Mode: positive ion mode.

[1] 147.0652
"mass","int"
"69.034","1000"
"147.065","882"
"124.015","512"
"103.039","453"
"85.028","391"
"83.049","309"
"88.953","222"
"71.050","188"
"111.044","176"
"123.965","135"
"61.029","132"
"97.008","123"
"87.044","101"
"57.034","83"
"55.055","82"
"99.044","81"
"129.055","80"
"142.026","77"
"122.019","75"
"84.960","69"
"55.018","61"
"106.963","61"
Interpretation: The ion is C6H11O4+. RT = 1.2 min.
Assigned peaks: 147.065 = C6H11O4+ precursor; 129.055 = C6H9O3+ loss of H2O; 111.044 = C6H7O2+ loss of 2 H2O; 103.039 = C4H7O3+ loss of C2H4O; 99.044 = C5H7O2+ loss of CH4O2; 87.044 = C4H7O2+ loss of C2H4O2; 85.028 = C4H5O2+ loss of C2H6O2; 83.049 = C5H7O+ loss of CH2O2 + H2O; 71.050 = C4H7O+ loss of C2H4O3; 69.034 = C4H5O+ loss of C2H6O3; 61.029 = C2H5O2+ loss of C4H6O2; 57.034 = C3H5O+ loss of C3H6O3; 55.055 = C4H7+ loss of C2H4O4; 55.018 = C3H3O+ loss of C3H8O3
Structure candidates, most likely first: 0.21 Isosorbide, OC1COC2C(O)COC12 as [M+H]+; 0.08 1,5-anhydro-glucitol, OCC1OCC(O)C(O)C1O as [M+H-H2O]+; 0.07 Arabino-2-deoxyhexose, OCC1OC(O)CC(O)C1O as [M+H-H2O]+; 0.05 2-[(1R)-1,2-dihydroxyethyl]oxolane-3,4-diol, OCC(O)C1OCC(O)C1O as [M+H-H2O]+; 0.03 5-[(1R)-1,2-dihydroxyethyl]oxolane-2,4-diol, OCC(O)C1OC(O)CC1O as [M+H-H2O]+; 0.56 something else

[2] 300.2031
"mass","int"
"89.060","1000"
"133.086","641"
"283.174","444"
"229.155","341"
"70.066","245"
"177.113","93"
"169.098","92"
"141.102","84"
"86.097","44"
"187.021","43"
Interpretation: The ion is C12H30NO7+. Likely class: Organooxygen compounds. RT = 1.3 min.
Assigned peaks: 283.174 = C12H27O7+ loss of NH3; 133.086 = C6H13O3+; 89.060 = C4H9O2+

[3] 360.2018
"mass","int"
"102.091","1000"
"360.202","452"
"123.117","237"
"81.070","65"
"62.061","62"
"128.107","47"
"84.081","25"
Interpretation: The ion is C17H30NO7+. RT = 1.3 min.
Assigned peaks: 360.202 = C17H30NO7+ precursor; 128.107 = C7H14NO+; 123.117 = C9H15+; 102.091 = C5H12NO+; 81.070 = C6H9+; 62.061 = C2H8NO+

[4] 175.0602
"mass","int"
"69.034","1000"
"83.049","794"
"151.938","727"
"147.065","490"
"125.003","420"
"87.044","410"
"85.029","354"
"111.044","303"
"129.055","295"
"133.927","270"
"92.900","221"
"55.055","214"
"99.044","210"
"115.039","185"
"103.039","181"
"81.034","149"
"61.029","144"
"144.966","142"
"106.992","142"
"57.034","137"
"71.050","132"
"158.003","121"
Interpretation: The ion is C7H11O5+. RT = 1.3 min.
Assigned peaks: 147.065 = C6H11O4+ loss of CO; 129.055 = C6H9O3+ loss of CH2O2; 115.039 = C5H7O3+ loss of C2H4O2; 111.044 = C6H7O2+ loss of CH2O2 + H2O; 103.039 = C4H7O3+ loss of C3H4O2; 99.044 = C5H7O2+ loss of C2H4O3; 87.044 = C4H7O2+ loss of C3H4O3; 85.029 = C4H5O2+ loss of C3H6O3; 83.049 = C5H7O+ loss of C2H4O4; 81.034 = C5H5O+ loss of C2H6O4; 71.050 = C4H7O+; 69.034 = C4H5O+; 61.029 = C2H5O2+; 57.034 = C3H5O+; 55.055 = C4H7+
Structure candidates, most likely first: 0.29 O=COC1COC2C(O)COC12 as [M+H]+; 0.06 O=COC(CO)C1OCC(O)C1O as [M+H-H2O]+; 0.03 [2-(3,4-dihydroxyoxolan-2-yl)-2-hydroxyethyl] formate, O=COCC(O)C1OCC(O)C1O as [M+H-H2O]+; 0.62 something else

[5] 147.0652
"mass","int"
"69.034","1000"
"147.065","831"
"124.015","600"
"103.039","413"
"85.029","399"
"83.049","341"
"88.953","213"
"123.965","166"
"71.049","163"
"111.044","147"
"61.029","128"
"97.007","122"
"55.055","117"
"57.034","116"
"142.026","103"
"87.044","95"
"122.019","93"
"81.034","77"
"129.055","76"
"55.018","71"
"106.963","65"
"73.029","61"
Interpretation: The ion is C6H11O4+. May be an in-source fragment. RT = 1.4 min.
Assigned peaks: 147.065 = C6H11O4+ precursor; 129.055 = C6H9O3+ loss of H2O; 111.044 = C6H7O2+ loss of 2 H2O; 103.039 = C4H7O3+ loss of C2H4O; 87.044 = C4H7O2+ loss of C2H4O2; 85.029 = C4H5O2+ loss of C2H6O2; 83.049 = C5H7O+ loss of CH2O2 + H2O; 81.034 = C5H5O+ loss of CH6O3; 73.029 = C3H5O2+ loss of C3H6O2; 71.049 = C4H7O+ loss of C2H4O3; 69.034 = C4H5O+ loss of C2H6O3; 61.029 = C2H5O2+ loss of C4H6O2; 57.034 = C3H5O+ loss of C3H6O3; 55.055 = C4H7+ loss of C2H4O4; 55.018 = C3H3O+ loss of C3H8O3

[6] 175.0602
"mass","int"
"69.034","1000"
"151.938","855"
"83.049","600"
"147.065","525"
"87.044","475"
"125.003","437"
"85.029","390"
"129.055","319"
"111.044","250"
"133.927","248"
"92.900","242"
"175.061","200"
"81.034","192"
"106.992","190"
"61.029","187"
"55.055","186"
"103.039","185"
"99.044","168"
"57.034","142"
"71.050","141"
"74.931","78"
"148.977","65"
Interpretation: The ion is C7H11O5+. RT = 1.5 min.
Assigned peaks: 175.061 = C7H11O5+ precursor; 147.065 = C6H11O4+ loss of CO; 129.055 = C6H9O3+ loss of CH2O2; 111.044 = C6H7O2+ loss of CH2O2 + H2O; 103.039 = C4H7O3+ loss of C3H4O2; 99.044 = C5H7O2+ loss of C2H4O3; 87.044 = C4H7O2+ loss of C3H4O3; 85.029 = C4H5O2+ loss of C3H6O3; 83.049 = C5H7O+ loss of C2H4O4; 81.034 = C5H5O+ loss of C2H6O4; 71.050 = C4H7O+; 69.034 = C4H5O+; 61.029 = C2H5O2+; 57.034 = C3H5O+; 55.055 = C4H7+
Structure candidates, most likely first: 0.29 O=COC1COC2C(O)COC12 as [M+H]+; 0.06 O=COC(CO)C1OCC(O)C1O as [M+H-H2O]+; 0.03 [2-(3,4-dihydroxyoxolan-2-yl)-2-hydroxyethyl] formate, O=COCC(O)C1OCC(O)C1O as [M+H-H2O]+; 0.62 something else

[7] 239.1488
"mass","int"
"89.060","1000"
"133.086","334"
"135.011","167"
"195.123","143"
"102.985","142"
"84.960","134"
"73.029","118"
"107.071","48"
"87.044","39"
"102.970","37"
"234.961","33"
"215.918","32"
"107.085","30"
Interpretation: The ion is C10H23O6+. Likely class: Organooxygen compounds. May be an in-source fragment. RT = 1.6 min.
Assigned peaks: 195.123 = C8H19O5+ loss of C2H4O; 133.086 = C6H13O3+; 107.071 = C4H11O3+; 89.060 = C4H9O2+; 73.029 = C3H5O2+

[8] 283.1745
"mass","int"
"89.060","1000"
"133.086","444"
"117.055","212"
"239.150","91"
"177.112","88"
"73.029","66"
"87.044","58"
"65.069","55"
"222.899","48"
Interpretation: Hexaethylene glycol, C12H26O7, [M+H]+, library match (level 2). SMILES OCCOCCOCCOCCOCCOCCO No standard was run, so an isomer is possible. RT = 1.6 min.
Assigned peaks: 239.150 = C10H23O6+ loss of C2H4O; 177.112 = C8H17O4+ (piece *CCOCCOCCOCCO); 133.086 = C6H13O3+ (piece *CCOCCOCCO); 89.060 = C4H9O2+ (piece *CCOCCO); 87.044 = C4H7O2+

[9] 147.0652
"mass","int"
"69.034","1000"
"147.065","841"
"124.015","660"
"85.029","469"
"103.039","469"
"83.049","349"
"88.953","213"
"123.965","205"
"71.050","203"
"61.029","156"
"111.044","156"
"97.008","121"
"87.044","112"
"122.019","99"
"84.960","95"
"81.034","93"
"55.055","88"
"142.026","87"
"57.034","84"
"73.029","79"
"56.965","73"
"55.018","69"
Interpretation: The ion is C6H11O4+. May be an in-source fragment. RT = 1.7 min.
Assigned peaks: 147.065 = C6H11O4+ precursor; 111.044 = C6H7O2+ loss of 2 H2O; 103.039 = C4H7O3+ loss of C2H4O; 87.044 = C4H7O2+ loss of C2H4O2; 85.029 = C4H5O2+ loss of C2H6O2; 83.049 = C5H7O+ loss of CH2O2 + H2O; 81.034 = C5H5O+ loss of CH6O3; 73.029 = C3H5O2+ loss of C3H6O2; 71.050 = C4H7O+ loss of C2H4O3; 69.034 = C4H5O+ loss of C2H6O3; 61.029 = C2H5O2+ loss of C4H6O2; 57.034 = C3H5O+ loss of C3H6O3; 55.055 = C4H7+ loss of C2H4O4; 55.018 = C3H3O+ loss of C3H8O3

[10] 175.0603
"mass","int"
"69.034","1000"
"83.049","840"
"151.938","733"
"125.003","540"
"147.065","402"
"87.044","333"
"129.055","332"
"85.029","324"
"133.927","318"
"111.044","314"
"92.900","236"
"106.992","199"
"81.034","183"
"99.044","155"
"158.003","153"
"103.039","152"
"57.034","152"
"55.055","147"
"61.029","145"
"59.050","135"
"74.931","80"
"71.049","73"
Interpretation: The ion is C7H11O5+. RT = 1.7 min.
Assigned peaks: 147.065 = C6H11O4+ loss of CO; 129.055 = C6H9O3+ loss of CH2O2; 111.044 = C6H7O2+ loss of CH2O2 + H2O; 103.039 = C4H7O3+ loss of C3H4O2; 99.044 = C5H7O2+ loss of C2H4O3; 87.044 = C4H7O2+ loss of C3H4O3; 85.029 = C4H5O2+ loss of C3H6O3; 83.049 = C5H7O+ loss of C2H4O4; 81.034 = C5H5O+ loss of C2H6O4; 71.049 = C4H7O+; 69.034 = C4H5O+; 61.029 = C2H5O2+; 59.050 = C3H7O+; 57.034 = C3H5O+; 55.055 = C4H7+
Structure candidates, most likely first: 0.29 O=COC1COC2C(O)COC12 as [M+H]+; 0.06 O=COC(CO)C1OCC(O)C1O as [M+H-H2O]+; 0.03 [2-(3,4-dihydroxyoxolan-2-yl)-2-hydroxyethyl] formate, O=COCC(O)C1OCC(O)C1O as [M+H-H2O]+; 0.62 something else

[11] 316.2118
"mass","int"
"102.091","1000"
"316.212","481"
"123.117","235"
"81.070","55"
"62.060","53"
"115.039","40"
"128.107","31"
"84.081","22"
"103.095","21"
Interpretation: Likely formula C16H29NO5 ([M+H]+, ion C16H30NO5+). Likely class: Fatty Acyls. RT = 1.7 min.
Assigned peaks: 316.212 = C16H30NO5+ precursor; 123.117 = C9H15+; 115.039 = C5H7O3+; 102.091 = C5H12NO+; 81.070 = C6H9+; 62.060 = C2H8NO+
Structure candidates for C16H29NO5 [M+H]+, most likely first: 0.11 COC(=O)CCC(=O)OCCN1C(C)(C)CC(O)CC1(C)C; 0.03 CC1(C)CC(OC(=O)CCCC(=O)O)CC(C)(C)N1CCO (in silico); 0.03 COC(=O)CCC(=O)OC1CC(C)(C)N(CCO)C(C)(C)C1 (in silico); 0.83 something else

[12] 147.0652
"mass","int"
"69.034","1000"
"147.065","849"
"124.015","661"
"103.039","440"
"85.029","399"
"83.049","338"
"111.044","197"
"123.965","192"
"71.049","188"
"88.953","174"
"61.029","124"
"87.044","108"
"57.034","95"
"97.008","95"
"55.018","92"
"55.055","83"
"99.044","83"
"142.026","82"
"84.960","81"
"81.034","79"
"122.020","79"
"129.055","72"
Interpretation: The ion is C6H11O4+. May be an in-source fragment. RT = 1.9 min.
Assigned peaks: 147.065 = C6H11O4+ precursor; 129.055 = C6H9O3+ loss of H2O; 111.044 = C6H7O2+ loss of 2 H2O; 103.039 = C4H7O3+ loss of C2H4O; 99.044 = C5H7O2+ loss of CH4O2; 87.044 = C4H7O2+ loss of C2H4O2; 85.029 = C4H5O2+ loss of C2H6O2; 83.049 = C5H7O+ loss of CH2O2 + H2O; 81.034 = C5H5O+ loss of CH6O3; 71.049 = C4H7O+ loss of C2H4O3; 69.034 = C4H5O+ loss of C2H6O3; 61.029 = C2H5O2+ loss of C4H6O2; 57.034 = C3H5O+ loss of C3H6O3; 55.055 = C4H7+ loss of C2H4O4; 55.018 = C3H3O+ loss of C3H8O3

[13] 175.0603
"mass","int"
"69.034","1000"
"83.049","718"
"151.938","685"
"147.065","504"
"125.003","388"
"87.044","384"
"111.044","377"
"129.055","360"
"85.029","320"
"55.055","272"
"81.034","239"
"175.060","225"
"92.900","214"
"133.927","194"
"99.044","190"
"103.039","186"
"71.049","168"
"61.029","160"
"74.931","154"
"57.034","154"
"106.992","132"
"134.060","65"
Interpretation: The ion is C7H11O5+. RT = 1.9 min.
Assigned peaks: 175.060 = C7H11O5+ precursor; 147.065 = C6H11O4+ loss of CO; 129.055 = C6H9O3+ loss of CH2O2; 111.044 = C6H7O2+ loss of CH2O2 + H2O; 103.039 = C4H7O3+ loss of C3H4O2; 99.044 = C5H7O2+ loss of C2H4O3; 87.044 = C4H7O2+ loss of C3H4O3; 85.029 = C4H5O2+ loss of C3H6O3; 83.049 = C5H7O+ loss of C2H4O4; 81.034 = C5H5O+ loss of C2H6O4; 71.049 = C4H7O+; 69.034 = C4H5O+; 61.029 = C2H5O2+; 57.034 = C3H5O+; 55.055 = C4H7+
Structure candidates, most likely first: 0.29 O=COC1COC2C(O)COC12 as [M+H]+; 0.06 O=COC(CO)C1OCC(O)C1O as [M+H-H2O]+; 0.03 [2-(3,4-dihydroxyoxolan-2-yl)-2-hydroxyethyl] formate, O=COCC(O)C1OCC(O)C1O as [M+H-H2O]+; 0.62 something else

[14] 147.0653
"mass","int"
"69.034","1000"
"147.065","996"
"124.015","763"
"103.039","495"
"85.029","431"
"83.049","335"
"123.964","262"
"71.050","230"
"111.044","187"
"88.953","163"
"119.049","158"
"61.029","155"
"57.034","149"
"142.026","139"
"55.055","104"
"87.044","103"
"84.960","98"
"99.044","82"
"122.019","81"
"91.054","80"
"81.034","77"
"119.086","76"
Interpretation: The ion is C6H11O4+. RT = 2.1 min.
Assigned peaks: 147.065 = C6H11O4+ precursor; 111.044 = C6H7O2+ loss of 2 H2O; 103.039 = C4H7O3+ loss of C2H4O; 99.044 = C5H7O2+ loss of CH4O2; 87.044 = C4H7O2+ loss of C2H4O2; 85.029 = C4H5O2+ loss of C2H6O2; 83.049 = C5H7O+ loss of CH2O2 + H2O; 81.034 = C5H5O+ loss of CH6O3; 71.050 = C4H7O+ loss of C2H4O3; 69.034 = C4H5O+ loss of C2H6O3; 61.029 = C2H5O2+ loss of C4H6O2; 57.034 = C3H5O+ loss of C3H6O3; 55.055 = C4H7+ loss of C2H4O4
Structure candidates, most likely first: 0.21 Isosorbide, OC1COC2C(O)COC12 as [M+H]+; 0.08 1,5-anhydro-glucitol, OCC1OCC(O)C(O)C1O as [M+H-H2O]+; 0.07 Arabino-2-deoxyhexose, OCC1OC(O)CC(O)C1O as [M+H-H2O]+; 0.05 2-[(1R)-1,2-dihydroxyethyl]oxolane-3,4-diol, OCC(O)C1OCC(O)C1O as [M+H-H2O]+; 0.03 5-[(1R)-1,2-dihydroxyethyl]oxolane-2,4-diol, OCC(O)C1OC(O)CC1O as [M+H-H2O]+; 0.56 something else

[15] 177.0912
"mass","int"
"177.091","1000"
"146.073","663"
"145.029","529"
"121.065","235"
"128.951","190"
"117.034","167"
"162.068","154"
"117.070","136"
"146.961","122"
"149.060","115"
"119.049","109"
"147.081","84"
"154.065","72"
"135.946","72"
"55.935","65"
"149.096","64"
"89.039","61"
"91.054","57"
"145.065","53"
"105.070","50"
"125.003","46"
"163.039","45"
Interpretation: The ion is C11H13O2+. RT = 2.4 min.
Assigned peaks: 177.091 = C11H13O2+ precursor; 162.068 = C10H10O2+•; 149.096 = C10H13O+ loss of CO; 149.060 = C9H9O2+ loss of C2H4; 147.081 = C10H11O+ loss of CH2O; 146.073 = C10H10O+•; 145.065 = C10H9O+ loss of CH4O; 121.065 = C8H9O+ loss of C3H4O; 119.049 = C8H7O+ loss of C3H6O; 117.070 = C9H9+ loss of C2H4O2; 117.034 = C8H5O+ loss of C3H8O; 105.070 = C8H9+ loss of C3H4O2; 91.054 = C7H7+ loss of C4H6O2; 89.039 = C7H5+ loss of C4H8O2

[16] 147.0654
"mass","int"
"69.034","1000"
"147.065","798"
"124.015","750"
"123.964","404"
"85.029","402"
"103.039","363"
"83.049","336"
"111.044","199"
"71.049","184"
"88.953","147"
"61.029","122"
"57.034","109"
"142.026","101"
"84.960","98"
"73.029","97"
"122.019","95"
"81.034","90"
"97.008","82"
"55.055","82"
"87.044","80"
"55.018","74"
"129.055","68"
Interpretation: The ion is C6H11O4+. RT = 2.4 min.
Assigned peaks: 147.065 = C6H11O4+ precursor; 129.055 = C6H9O3+ loss of H2O; 111.044 = C6H7O2+ loss of 2 H2O; 103.039 = C4H7O3+ loss of C2H4O; 87.044 = C4H7O2+ loss of C2H4O2; 85.029 = C4H5O2+ loss of C2H6O2; 83.049 = C5H7O+ loss of CH2O2 + H2O; 81.034 = C5H5O+ loss of CH6O3; 73.029 = C3H5O2+ loss of C3H6O2; 71.049 = C4H7O+ loss of C2H4O3; 69.034 = C4H5O+ loss of C2H6O3; 61.029 = C2H5O2+ loss of C4H6O2; 57.034 = C3H5O+ loss of C3H6O3; 55.055 = C4H7+ loss of C2H4O4; 55.018 = C3H3O+ loss of C3H8O3
Structure candidates, most likely first: 0.21 Isosorbide, OC1COC2C(O)COC12 as [M+H]+; 0.08 1,5-anhydro-glucitol, OCC1OCC(O)C(O)C1O as [M+H-H2O]+; 0.07 Arabino-2-deoxyhexose, OCC1OC(O)CC(O)C1O as [M+H-H2O]+; 0.05 2-[(1R)-1,2-dihydroxyethyl]oxolane-3,4-diol, OCC(O)C1OCC(O)C1O as [M+H-H2O]+; 0.03 5-[(1R)-1,2-dihydroxyethyl]oxolane-2,4-diol, OCC(O)C1OC(O)CC1O as [M+H-H2O]+; 0.56 something else

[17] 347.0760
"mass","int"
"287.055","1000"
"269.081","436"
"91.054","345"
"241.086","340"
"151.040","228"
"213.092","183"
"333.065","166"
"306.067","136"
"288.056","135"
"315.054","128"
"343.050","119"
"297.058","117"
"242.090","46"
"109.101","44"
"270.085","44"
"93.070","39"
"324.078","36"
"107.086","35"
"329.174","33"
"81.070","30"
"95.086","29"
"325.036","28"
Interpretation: The ion is C17H15O8+. RT = 2.7 min.
Assigned peaks: 287.055 = C15H11O6+ loss of C2H4O2; 269.081 = C16H13O4+ loss of CH2O4; 241.086 = C15H13O3+; 213.092 = C14H13O2+; 151.040 = C8H7O3+; 91.054 = C7H7+

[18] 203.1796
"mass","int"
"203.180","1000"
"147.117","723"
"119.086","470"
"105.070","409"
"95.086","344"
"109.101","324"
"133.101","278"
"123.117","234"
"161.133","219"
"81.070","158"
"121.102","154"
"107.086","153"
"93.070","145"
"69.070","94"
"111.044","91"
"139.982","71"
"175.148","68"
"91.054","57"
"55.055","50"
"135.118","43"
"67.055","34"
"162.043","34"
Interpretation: The ion is C15H23+. RT = 2.8 min.
Assigned peaks: 203.180 = C15H23+ precursor; 175.148 = C13H19+ loss of C2H4; 161.133 = C12H17+ loss of C3H6; 147.117 = C11H15+ loss of C4H8; 133.101 = C10H13+ loss of C5H10; 123.117 = C9H15+ loss of C6H8; 121.102 = C9H13+ loss of C6H10; 119.086 = C9H11+ loss of C6H12; 109.101 = C8H13+ loss of C7H10; 107.086 = C8H11+ loss of C7H12; 105.070 = C8H9+ loss of C7H14; 95.086 = C7H11+; 93.070 = C7H9+; 91.054 = C7H7+; 81.070 = C6H9+; 69.070 = C5H9+; 67.055 = C5H7+; 55.055 = C4H7+

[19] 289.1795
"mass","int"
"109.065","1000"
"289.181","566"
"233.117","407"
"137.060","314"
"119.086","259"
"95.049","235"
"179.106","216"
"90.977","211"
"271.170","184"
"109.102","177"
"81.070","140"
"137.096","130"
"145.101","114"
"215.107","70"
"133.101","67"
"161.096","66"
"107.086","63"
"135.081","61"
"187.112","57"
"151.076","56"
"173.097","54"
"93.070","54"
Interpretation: The ion is C18H25O3+. RT = 2.8 min.
Assigned peaks: 289.181 = C18H25O3+ precursor; 271.170 = C18H23O2+ loss of H2O; 233.117 = C14H17O3+ loss of C4H8; 215.107 = C14H15O2+ loss of C4H10O; 187.112 = C13H15O+; 179.106 = C11H15O2+; 173.097 = C12H13O+; 161.096 = C11H13O+; 151.076 = C9H11O2+; 145.101 = C11H13+; 137.096 = C9H13O+; 137.060 = C8H9O2+; 135.081 = C9H11O+; 133.101 = C10H13+; 119.086 = C9H11+; 109.102 = C8H13+; 109.065 = C7H9O+; 107.086 = C8H11+; 95.049 = C6H7O+; 93.070 = C7H9+; 81.070 = C6H9+

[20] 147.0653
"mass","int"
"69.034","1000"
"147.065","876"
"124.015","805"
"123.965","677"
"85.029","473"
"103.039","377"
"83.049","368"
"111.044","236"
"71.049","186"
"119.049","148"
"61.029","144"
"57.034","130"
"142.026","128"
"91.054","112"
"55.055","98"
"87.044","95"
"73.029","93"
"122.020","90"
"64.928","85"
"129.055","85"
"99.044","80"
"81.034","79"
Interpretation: The ion is C6H11O4+. RT = 2.9 min.
Assigned peaks: 147.065 = C6H11O4+ precursor; 129.055 = C6H9O3+ loss of H2O; 111.044 = C6H7O2+ loss of 2 H2O; 103.039 = C4H7O3+ loss of C2H4O; 99.044 = C5H7O2+ loss of CH4O2; 87.044 = C4H7O2+ loss of C2H4O2; 85.029 = C4H5O2+ loss of C2H6O2; 83.049 = C5H7O+ loss of CH2O2 + H2O; 81.034 = C5H5O+ loss of CH6O3; 73.029 = C3H5O2+ loss of C3H6O2; 71.049 = C4H7O+ loss of C2H4O3; 69.034 = C4H5O+ loss of C2H6O3; 61.029 = C2H5O2+ loss of C4H6O2; 57.034 = C3H5O+ loss of C3H6O3; 55.055 = C4H7+ loss of C2H4O4
Structure candidates, most likely first: 0.21 Isosorbide, OC1COC2C(O)COC12 as [M+H]+; 0.08 1,5-anhydro-glucitol, OCC1OCC(O)C(O)C1O as [M+H-H2O]+; 0.07 Arabino-2-deoxyhexose, OCC1OC(O)CC(O)C1O as [M+H-H2O]+; 0.05 2-[(1R)-1,2-dihydroxyethyl]oxolane-3,4-diol, OCC(O)C1OCC(O)C1O as [M+H-H2O]+; 0.03 5-[(1R)-1,2-dihydroxyethyl]oxolane-2,4-diol, OCC(O)C1OC(O)CC1O as [M+H-H2O]+; 0.56 something else

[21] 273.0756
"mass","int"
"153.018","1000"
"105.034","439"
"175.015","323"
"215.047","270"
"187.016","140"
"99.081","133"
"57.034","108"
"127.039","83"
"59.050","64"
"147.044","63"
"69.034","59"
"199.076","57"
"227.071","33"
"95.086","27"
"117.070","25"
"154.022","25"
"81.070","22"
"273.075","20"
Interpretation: Likely formula C15H12O5 ([M+H]+, ion C15H13O5+). RT = 3.1 min.
Assigned peaks: 273.075 = C15H13O5+ precursor; 199.076 = C13H11O2+ loss of C2H2O3; 153.018 = C7H5O4+; 147.044 = C9H7O2+; 127.039 = C6H7O3+; 105.034 = C7H5O+; 69.034 = C4H5O+; 59.050 = C3H7O+; 57.034 = C3H5O+
Structure candidates for C15H12O5 [M+H]+, most likely first: 0.09 2,5,7-trihydroxyflavanone dibenzoylmethane tautomer, O=C(CC(=O)c1c(O)cc(O)cc1O)c1ccccc1; 0.08 2beta-5,7-Trihydroxyflavanone, O=C1CC(O)(c2ccccc2)Oc2cc(O)cc(O)c21; 0.83 something else

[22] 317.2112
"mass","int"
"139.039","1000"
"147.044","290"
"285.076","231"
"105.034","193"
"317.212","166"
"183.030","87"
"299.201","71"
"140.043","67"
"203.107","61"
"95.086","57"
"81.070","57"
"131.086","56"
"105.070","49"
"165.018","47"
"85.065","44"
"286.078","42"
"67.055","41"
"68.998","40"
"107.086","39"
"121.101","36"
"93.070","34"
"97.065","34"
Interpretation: The ion is C20H29O3+. RT = 3.1 min.
Assigned peaks: 317.212 = C20H29O3+ precursor; 299.201 = C20H27O2+ loss of H2O; 203.107 = C13H15O2+; 147.044 = C9H7O2+; 139.039 = C7H7O3+; 131.086 = C10H11+; 105.070 = C8H9+; 105.034 = C7H5O+; 95.086 = C7H11+; 85.065 = C5H9O+; 81.070 = C6H9+; 67.055 = C5H7+

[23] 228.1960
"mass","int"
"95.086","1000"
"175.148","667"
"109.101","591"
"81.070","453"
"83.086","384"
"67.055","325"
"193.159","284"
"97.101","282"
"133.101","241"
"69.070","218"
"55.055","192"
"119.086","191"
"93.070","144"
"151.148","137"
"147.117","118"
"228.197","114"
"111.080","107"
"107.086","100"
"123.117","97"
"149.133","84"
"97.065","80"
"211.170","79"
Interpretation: The ion is C13H26NO2+. RT = 3.2 min.
Assigned peaks: 228.197 = C13H26NO2+ precursor; 211.170 = C13H23O2+ loss of NH3; 193.159 = C13H21O+ loss of H2O + NH3; 175.148 = C13H19+ loss of 2 H2O + NH3; 151.148 = C11H19+ loss of C2H7NO2; 149.133 = C11H17+ loss of C2H9NO2; 147.117 = C11H15+ loss of C2H11NO2; 133.101 = C10H13+ loss of C3H13NO2; 123.117 = C9H15+; 119.086 = C9H11+; 111.080 = C7H11O+; 109.101 = C8H13+; 107.086 = C8H11+; 97.101 = C7H13+; 97.065 = C6H9O+; 95.086 = C7H11+; 93.070 = C7H9+; 83.086 = C6H11+; 81.070 = C6H9+; 69.070 = C5H9+; 67.055 = C5H7+; 55.055 = C4H7+

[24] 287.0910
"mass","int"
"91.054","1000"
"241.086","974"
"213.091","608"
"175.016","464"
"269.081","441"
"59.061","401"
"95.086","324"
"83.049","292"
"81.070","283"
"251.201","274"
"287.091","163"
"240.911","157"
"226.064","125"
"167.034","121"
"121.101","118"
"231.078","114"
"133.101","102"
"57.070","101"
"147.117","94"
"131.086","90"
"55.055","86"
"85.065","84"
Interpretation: Likely formula C16H14O5 ([M+H]+, ion C16H15O5+). RT = 3.2 min.
Assigned peaks: 287.091 = C16H15O5+ precursor; 269.081 = C16H13O4+ loss of H2O; 241.086 = C15H13O3+ loss of CH2O2; 226.064 = C14H10O3+•; 213.091 = C14H13O2+ loss of C2H2O3; 167.034 = C8H7O4+; 131.086 = C10H11+; 91.054 = C7H7+; 85.065 = C5H9O+; 83.049 = C5H7O+; 81.070 = C6H9+; 57.070 = C4H9+; 55.055 = C4H7+

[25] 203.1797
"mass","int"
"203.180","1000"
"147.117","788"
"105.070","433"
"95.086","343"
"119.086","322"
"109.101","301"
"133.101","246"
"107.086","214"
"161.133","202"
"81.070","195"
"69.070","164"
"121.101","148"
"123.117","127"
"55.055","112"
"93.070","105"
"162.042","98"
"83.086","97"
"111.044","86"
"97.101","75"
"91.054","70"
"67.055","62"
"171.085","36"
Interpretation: The ion is C15H23+. RT = 3.4 min.
Assigned peaks: 203.180 = C15H23+ precursor; 161.133 = C12H17+ loss of C3H6; 147.117 = C11H15+ loss of C4H8; 133.101 = C10H13+ loss of C5H10; 123.117 = C9H15+ loss of C6H8; 121.101 = C9H13+ loss of C6H10; 119.086 = C9H11+ loss of C6H12; 109.101 = C8H13+ loss of C7H10; 107.086 = C8H11+ loss of C7H12; 105.070 = C8H9+ loss of C7H14; 97.101 = C7H13+; 95.086 = C7H11+; 93.070 = C7H9+; 91.054 = C7H7+; 83.086 = C6H11+; 81.070 = C6H9+; 69.070 = C5H9+; 67.055 = C5H7+; 55.055 = C4H7+

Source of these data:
Source given for the study: environmental samples
Mass spectrometer: Q Exactive
Preparation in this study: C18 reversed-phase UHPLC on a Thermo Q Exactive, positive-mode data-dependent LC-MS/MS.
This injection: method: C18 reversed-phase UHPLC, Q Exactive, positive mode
Data set: EMP 500 Metabolomics
Repository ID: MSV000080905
